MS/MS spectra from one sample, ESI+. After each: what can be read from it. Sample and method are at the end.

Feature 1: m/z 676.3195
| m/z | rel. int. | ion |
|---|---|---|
| 120.0807 | 25 | C8H10N+ |
| 169.1334 | 27 | C9H17N2O+ |
| 197.1285 | 19 | C10H17N2O2+ |
| 208.0968 | 100 | C11H14NO3+ |
| 227.1027 | 27 | C10H15N2O4+ |
| 305.1501 | 22 | C16H21N2O4+ |
| 326.1713 | 29 | C15H24N3O5+ |
| 333.1446 | 27 | C17H21N2O5+ |
| 432.2139 | 24 | C22H30N3O6+ |
| 561.2547 | 30 | C27H37N4O9+ |
Call: C32H46N5O11+; most likely C32H45N5O11 as [M+H]+. No structure assigned. Likely class: Polypeptides. Elutes at 3.6 min.
Possible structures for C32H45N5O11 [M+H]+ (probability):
  CC(O)C(=O)NC(Cc1ccc(O)cc1)C(=O)N1CCCC1C(=O)NC(C(=O)NC(CCC(=O)O)C(=O)N1CCCC1C(=O)O)C(C)C (in silico) (0.10)
  other (0.90)

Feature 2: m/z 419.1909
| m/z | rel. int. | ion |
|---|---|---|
| 70.0650 | 67 | C4H8N+ |
| 72.0806 | 17 | C4H10N+ |
| 86.0963 | 16 | C5H12N+ |
| 120.0807 | 13 | C8H10N+ |
| 155.0816 | 11 | C7H11N2O2+ |
| 169.1338 | 11 | C9H17N2O+ |
| 209.0538 | 12 | C7H10N2NaO4+ |
| 217.1342 | 9 | C13H17N2O+ |
| 306.1074 | 100 |  |
| 419.1925 | 28 | precursor |
Call: C18H28N4NaO6+; most likely C18H28N4O6 as [M+Na]+. No structure assigned. Elutes at 3.6 min.

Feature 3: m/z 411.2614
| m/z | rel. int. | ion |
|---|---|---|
| 70.0651 | 76 | C4H8N+ |
| 86.0964 | 8 | C5H12N+ |
| 98.0964 | 7 | C6H12N+ |
| 129.1022 | 12 | C6H13N2O+ |
| 153.1022 | 54 | C8H13N2O+ |
| 169.1336 | 40 | C9H17N2O+ |
| 181.0973 | 9 | C9H13N2O2+ |
| 197.1286 | 32 | C10H17N2O2+ |
| 215.1392 | 100 | C10H19N2O3+ |
| 298.1765 | 22 | C14H24N3O4+ |
Call: C20H35N4O5+; most likely C20H34N4O5 as [M+H]+. No structure assigned. Elutes at 3.6 min.

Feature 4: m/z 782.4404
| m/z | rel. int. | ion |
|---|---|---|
| 86.0963 | 5 | C5H12N+ |
| 183.1494 | 5 | C10H19N2O+ |
| 200.1395 | 11 | C9H18N3O2+ |
| 211.1443 | 5 | C11H19N2O2+ |
| 248.1244 | 11 |  |
| 308.1976 | 13 | C16H26N3O3+ |
| 312.1924 | 5 |  |
| 409.2457 | 9 |  |
| 458.2611 | 10 |  |
| 555.3138 | 100 |  |
Call: C35H60N9O11+; most likely C35H59N9O11 as [M+H]+. No structure assigned. Likely class: Polypeptides. Elutes at 3.7 min.
Possible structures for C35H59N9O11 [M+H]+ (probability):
  CCC(C)C(NC(=O)C(N)CC(N)=O)C(=O)N1CCCC1C(=O)N1CCCC1C(=O)NC(CC(C)C)C(=O)NC(C(=O)NC(CCC(N)=O)C(=O)O)C(C)O (0.43)
  other (0.57)

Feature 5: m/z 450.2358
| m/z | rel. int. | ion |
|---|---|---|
| 72.0806 | 82 | C4H10N+ |
| 118.0861 | 36 | C5H12NO2+ |
| 120.0806 | 85 | C8H10N+ |
| 129.1021 | 81 | C6H13N2O+ |
| 175.1077 | 86 | C7H15N2O3+ |
| 230.1290 | 100 | C13H16N3O+ |
| 231.1130 | 99 | C13H15N2O2+ |
| 248.1395 | 47 | C13H18N3O2+ |
| 258.1238 | 33 | C14H16N3O2+ |
| 259.1078 | 38 | C14H15N2O3+ |
Call: C21H32N5O6+; most likely C21H31N5O6 as [M+H]+. No structure assigned. Elutes at 3.7 min.
Possible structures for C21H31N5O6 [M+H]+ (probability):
  CC(C)C(NC(=O)CNC(=O)C(Cc1ccccc1)NC(=O)C(N)CCC(N)=O)C(=O)O (in silico) (0.25)
  other (0.75)

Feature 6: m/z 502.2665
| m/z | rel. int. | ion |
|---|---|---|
| 86.0963 | 100 | C5H12N+ |
| 116.0705 | 39 | C5H10NO2+ |
| 120.0807 | 30 | C8H10N+ |
| 129.1021 | 33 | C6H13N2O+ |
| 222.1237 | 24 | C11H16N3O2+ |
| 240.1344 | 34 | C11H18N3O3+ |
| 242.1500 | 23 | C11H20N3O3+ |
| 263.1390 | 34 | C14H19N2O3+ |
| 369.1921 | 25 | C20H25N4O3+ |
| 387.2029 | 43 | C20H27N4O4+ |
Call: C25H36N5O6+; most likely C25H35N5O6 as [M+H]+. No structure assigned. Elutes at 3.6 min.
Possible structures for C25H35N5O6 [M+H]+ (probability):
  NCCCCC(NC(=O)C1CCC(=O)N1)C(=O)NC(Cc1ccccc1)C(=O)N1CCCC1C(=O)O (in silico) (0.20)
  other (0.80)

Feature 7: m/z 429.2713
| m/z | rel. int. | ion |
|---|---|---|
| 70.0651 | 100 | C4H8N+ |
| 72.0808 | 56 | C4H10N+ |
| 86.0964 | 41 | C5H12N+ |
| 89.0597 | 24 | C4H9O2+ |
| 103.0390 | 38 | C4H7O3+ |
| 171.1129 | 37 | C8H15N2O2+ |
| 173.1286 | 66 | C8H17N2O2+ |
| 181.0974 | 34 | C9H13N2O2+ |
| 199.1079 | 25 | C9H15N2O3+ |
| 201.1236 | 30 | C9H17N2O3+ |
Call: C20H37N4O6+; most likely C20H36N4O6 as [M+H]+. No structure assigned. Elutes at 3.6 min.

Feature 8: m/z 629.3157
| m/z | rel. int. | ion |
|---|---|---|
| 86.0964 | 7 | C5H12N+ |
| 127.0866 | 7 | C6H11N2O+ |
| 155.0814 | 26 | C7H11N2O2+ |
| 187.0712 | 7 | C7H11N2O4+ |
| 197.1285 | 6 | C10H17N2O2+ |
| 243.1341 | 18 |  |
| 256.1292 | 7 | C11H18N3O4+ |
| 284.1244 | 51 | C12H18N3O5+ |
| 302.1352 | 7 | C12H20N3O6+ |
| 415.2186 | 100 |  |
Call: C27H45N6O11+; most likely C27H44N6O11 as [M+H]+. No structure assigned. Elutes at 3.6 min.

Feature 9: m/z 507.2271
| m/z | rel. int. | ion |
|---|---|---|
| 70.0651 | 68 | C4H8N+ |
| 116.0705 | 61 | C5H10NO2+ |
| 120.0807 | 63 | C8H10N+ |
| 181.0972 | 79 | C9H13N2O2+ |
| 227.1178 | 46 |  |
| 245.0955 | 100 |  |
| 255.1127 | 48 |  |
| 263.1390 | 63 | C14H19N2O3+ |
| 328.1653 | 72 | C18H22N3O3+ |
| 392.1636 | 61 | C19H26N3O4S+ |
Call: C24H35N4O6S+; most likely C24H34N4O6S as [M+H]+. No structure assigned. Elutes at 3.6 min.
Possible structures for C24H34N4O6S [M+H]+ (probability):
  CS(=O)CCC(N)C(=O)N1CCCC1C(=O)NC(Cc1ccccc1)C(=O)N1CCCC1C(=O)O (in silico) (0.11)
  other (0.89)

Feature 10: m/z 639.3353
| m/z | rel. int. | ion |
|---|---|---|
| 86.0964 | 35 | C5H12N+ |
| 136.0759 | 43 | C8H10NO+ |
| 159.1131 | 78 | C7H15N2O2+ |
| 187.1083 | 36 | C8H15N2O3+ |
| 187.1447 | 40 | C9H19N2O2+ |
| 239.1037 | 34 |  |
| 270.1461 | 100 |  |
| 288.1568 | 65 |  |
| 342.1672 | 33 |  |
| 383.2310 | 51 |  |
Call: C29H47N6O10+; most likely C29H46N6O10 as [M+H]+. No structure assigned. Elutes at 3.7 min.

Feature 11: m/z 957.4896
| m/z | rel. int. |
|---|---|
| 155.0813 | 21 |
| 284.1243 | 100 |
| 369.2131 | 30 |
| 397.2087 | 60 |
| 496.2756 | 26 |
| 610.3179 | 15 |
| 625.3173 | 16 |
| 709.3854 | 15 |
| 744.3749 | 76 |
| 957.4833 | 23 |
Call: No annotation. Elutes at 3.6 min.

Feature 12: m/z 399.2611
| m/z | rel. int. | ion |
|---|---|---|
| 70.0651 | 100 | C4H8N+ |
| 72.0807 | 42 | C4H10N+ |
| 86.0964 | 24 | C5H12N+ |
| 116.0706 | 13 | C5H10NO2+ |
| 141.1022 | 47 | C7H13N2O+ |
| 143.1180 | 9 | C7H15N2O+ |
| 157.1336 | 17 | C8H17N2O+ |
| 169.0974 | 35 | C8H13N2O2+ |
| 169.1336 | 18 | C9H17N2O+ |
| 183.1494 | 23 | C10H19N2O+ |
Call: C19H35N4O5+; most likely C19H34N4O5 as [M+H]+. No structure assigned. Elutes at 3.6 min.
Possible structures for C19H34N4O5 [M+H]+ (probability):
  CC(C)CC(NC(=O)C(NC(=O)C1CCCN1C(=O)C(C)N)C(C)C)C(=O)O (in silico) (0.10)
  CCC(C)C(NC(=O)C(NC(=O)C1CCCN1C(=O)C(C)N)C(C)C)C(=O)O (in silico) (0.05)
  other (0.85)

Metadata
Sample origin: Burkholderia
Instrument: Orbitrap ID-X
Study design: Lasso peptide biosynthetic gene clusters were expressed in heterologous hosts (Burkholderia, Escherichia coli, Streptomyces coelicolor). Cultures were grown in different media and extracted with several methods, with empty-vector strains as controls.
Run details: extract: XAD resin; medium: M20; method: Orbitrap ID-X LC-MS/MS
Project: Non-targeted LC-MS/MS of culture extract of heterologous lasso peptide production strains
